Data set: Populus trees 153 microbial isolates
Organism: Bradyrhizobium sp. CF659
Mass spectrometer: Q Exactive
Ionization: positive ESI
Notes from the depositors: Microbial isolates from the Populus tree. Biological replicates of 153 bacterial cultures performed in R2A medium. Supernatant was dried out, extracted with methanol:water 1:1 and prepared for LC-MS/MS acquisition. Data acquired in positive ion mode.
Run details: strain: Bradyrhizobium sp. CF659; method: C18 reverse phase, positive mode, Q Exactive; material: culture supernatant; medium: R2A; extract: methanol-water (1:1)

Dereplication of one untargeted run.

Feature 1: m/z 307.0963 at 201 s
100.0395|0.06 = C4H6NO2+;104.0530|0.09 = C4H10NS+;113.0235|0.07 = C5H5O3+;
114.0552|0.08 = C5H8NO2+;120.0810|0.10 = C8H10N+;131.0164|0.21 = C5H7O2S+;
133.0320|0.28 = C5H9O2S+;142.0502|0.12 = C6H8NO3+;148.0430|0.04 = C5H10NO2S+;
150.0588|0.20 = C5H12NO2S+;154.0502|0.04 = C7H8NO3+;166.0865|0.07 = C9H12NO2+;
172.0608|0.04 = C7H10NO4+;180.0659|0.08 = C9H10NO3+;196.0607|1.00 = C9H10NO4+;
197.0641|0.06;198.0402|0.05 = C8H8NO5+;216.0508|0.27 = C8H10NO6+;
218.1183|0.06;224.0558|0.14 = C10H10NO5+;226.0536|0.06 = C10H12NO3S+;
242.0664|0.09 = C10H12NO6+;244.0643|0.82 = C10H14NO4S+;245.0677|0.06;
246.0799|0.24 = C10H16NO4S+;290.0698|0.97 = C11H16NO6S+;291.0731|0.08
Interpretation: Likely formula C11H15NO6S ([M+NH4]+, ion C11H19N2O6S+). Confidence 0.92.
Ranked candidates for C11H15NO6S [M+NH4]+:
- CSCCC(NC(=O)C(O)=CC=CC(=O)O)C(=O)O (in silico): 0.11
- CSCCC(NC(=O)CC=CC(=O)C(=O)O)C(=O)O (in silico): 0.06
- CSCCC(NC(=O)C=CC(=O)CC(=O)O)C(=O)O (in silico): 0.03
- none of these: 0.80

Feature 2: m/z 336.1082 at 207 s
107.0493|0.56 = C7H7O+;113.0599|0.06 = C6H9O2+;115.0755|0.07 = C6H11O2+;
119.0493|0.19 = C8H7O+;120.0810|0.09 = C8H10N+;123.0442|0.33 = C7H7O2+;
123.0806|0.07 = C8H11O+;127.0391|0.40 = C6H7O3+;135.0680|0.19 = C8H9NO+•;
136.0759|0.57 = C8H10NO+;147.0443|0.26 = C9H7O2+;165.0549|1.00 = C9H9O3+;
166.0582|0.07;168.0657|0.07 = C8H10NO3+;172.0610|0.07 = C7H10NO4+;
182.0815|0.51 = C9H12NO3+;184.0607|0.14 = C8H10NO4+;189.0758|0.05 = C8H13O5+;
200.1072|0.24 = C13H14NO+;212.0556|0.11 = C9H10NO5+;216.1023|0.12 = C13H14NO2+;
226.0865|0.32 = C14H12NO2+;227.0928|0.05;228.1023|0.73 = C14H14NO2+;
229.1059|0.06;230.0666|0.07 = C9H12NO6+;244.0972|0.63 = C14H14NO3+;
245.1009|0.05;246.1129|0.09 = C14H16NO3+;254.0812|0.05 = C15H12NO3+;
262.1078|0.29 = C14H16NO4+;272.0921|0.74 = C15H14NO4+;273.0957|0.08;
290.1027|0.89 = C15H16NO5+;291.1061|0.08;336.1078|0.06 = precursor
Interpretation: Likely formula C16H17NO7 ([M+H]+, ion C16H18NO7+). Confidence 0.96.

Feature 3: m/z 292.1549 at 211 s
103.0392|0.25 = C4H7O3+;120.0810|1.00 = C8H10N+;121.0286|0.09 = C7H5O2+;
121.0844|0.05;166.0867|0.12 = C9H12NO2+;190.1230|0.29 = C12H16NO+;
222.1129|0.21 = C12H16NO3+;246.1129|0.11 = C14H16NO3+;274.1198|0.05;
292.1547|0.88 = precursor
Interpretation: Composition C16H22NO4+; not identified further. Confidence 1.00.

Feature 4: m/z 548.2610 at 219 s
116.0708|0.06 = C5H10NO2+;189.0760|0.41 = C8H13O5+;212.0920|0.15 = C10H14NO4+;
213.1237|0.11 = C10H17N2O3+;229.1551|1.00 = C11H21N2O3+;230.1590|0.07;
240.1238|0.07 = C12H18NO4+;245.1137|0.08 = C10H17N2O5+;256.1546|0.05 = C13H22NO4+;
268.1183|0.14 = C13H18NO5+;286.1290|0.59 = C13H20NO6+;287.1321|0.05;
313.1552|0.06 = C18H21N2O3+;359.1611|0.04 = C19H23N2O5+;387.1923|0.08 = C21H27N2O5+;
399.1578|0.05;415.1871|0.31 = C22H27N2O6+;456.2133|0.11 = C24H30N3O6+
Interpretation: Likely formula C27H37N3O9 ([M+H]+, ion C27H38N3O9+). Confidence 0.92.

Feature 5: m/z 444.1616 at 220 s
110.0602|0.12 = C6H8NO+;114.0551|0.06 = C5H8NO2+;120.0809|0.06 = C8H10N+;
128.0707|0.16 = C6H10NO2+;134.0965|0.05 = C9H12N+;136.0759|0.09 = C8H10NO+;
136.1122|0.19 = C9H14N+;140.0708|0.05 = C7H10NO2+;152.1072|0.10 = C9H14NO+;
162.0916|0.20 = C10H12NO+;164.1072|0.15 = C10H14NO+;168.1021|0.07 = C9H14NO2+;
180.1021|1.00 = C10H14NO2+;181.1050|0.06;182.1178|0.75 = C10H16NO2+;
183.1212|0.06;207.1130|0.05 = C11H15N2O2+;212.0920|0.16 = C10H14NO4+;
213.0955|0.10;216.1022|0.10 = C13H14NO2+;224.0920|0.83 = C11H14NO4+;
225.0956|0.06;226.1077|0.60 = C11H16NO4+;232.0971|0.09 = C13H14NO3+;
262.1078|0.05 = C14H16NO4+;268.0820|0.08 = C12H14NO6+;270.0976|0.11 = C12H16NO6+;
277.1551|0.11 = C15H21N2O3+;295.1657|0.05 = C15H23N2O4+;319.1292|0.05 = C16H19N2O5+;
321.1450|0.09 = C16H21N2O5+;339.1556|0.06 = C16H23N2O6+;381.1292|0.09 = C17H21N2O8+;
383.1455|0.08 = C17H23N2O8+;427.1351|0.51 = C18H23N2O10+;428.1386|0.06
Interpretation: Tentative composition C18H26N3O10+. Confidence 0.56.

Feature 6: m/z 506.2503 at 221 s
120.0810|0.06 = C8H10N+;136.0758|0.04 = C8H10NO+;200.1281|0.07 = C10H18NO3+;
212.0920|0.09 = C10H14NO4+;228.1233|0.08 = C11H18NO4+;261.1454|0.04 = C11H21N2O5+;
263.1394|0.37 = C14H19N2O3+;264.1430|0.12;278.1028|0.07 = C14H16NO5+;
279.1343|1.00 = C14H19N2O4+;280.1379|0.09;325.1762|0.09 = C16H25N2O5+
Interpretation: Likely formula C25H35N3O8 ([M+H]+, ion C25H36N3O8+). Likely class: Carboxylic acids and derivatives. Confidence 0.98.

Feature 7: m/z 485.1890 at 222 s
116.0707|0.01 = C5H10NO2+;132.0809|0.05 = C9H10N+;201.1388|0.26 = C13H17N2+;
212.0918|0.02 = C10H14NO4+;226.1078|0.02 = C11H16NO4+;229.1339|0.15 = C14H17N2O+;
241.1551|0.05 = C12H21N2O3+;257.1288|0.17 = C15H17N2O2+;258.1328|0.01;
325.1535|0.02 = C17H22N2NaO3+;325.1756|0.03 = C16H25N2O5+;353.1492|0.02 = C20H21N2O4+;
371.1583|0.19 = C18H24N2NaO5+;372.1620|0.02;388.2230|0.01;
395.1956|0.02;439.1838|0.04 = C22H28N2NaO6+;467.1809|0.02 = C23H28N2NaO7+;
485.1902|1.00 = precursor
Interpretation: Likely formula C23H30N2O8 ([M+Na]+, ion C23H30N2NaO8+). This ion alone may not settle the call. Confidence 0.90.

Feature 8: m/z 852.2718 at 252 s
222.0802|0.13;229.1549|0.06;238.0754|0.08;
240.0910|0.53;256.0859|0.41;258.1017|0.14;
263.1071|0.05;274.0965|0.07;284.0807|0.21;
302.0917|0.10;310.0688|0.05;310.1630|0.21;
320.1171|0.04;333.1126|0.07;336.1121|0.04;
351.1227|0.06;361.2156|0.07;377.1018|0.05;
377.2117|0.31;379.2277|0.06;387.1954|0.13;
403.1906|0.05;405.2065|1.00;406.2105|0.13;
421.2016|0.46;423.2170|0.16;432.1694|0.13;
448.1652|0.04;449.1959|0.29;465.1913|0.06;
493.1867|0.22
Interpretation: Unknown.
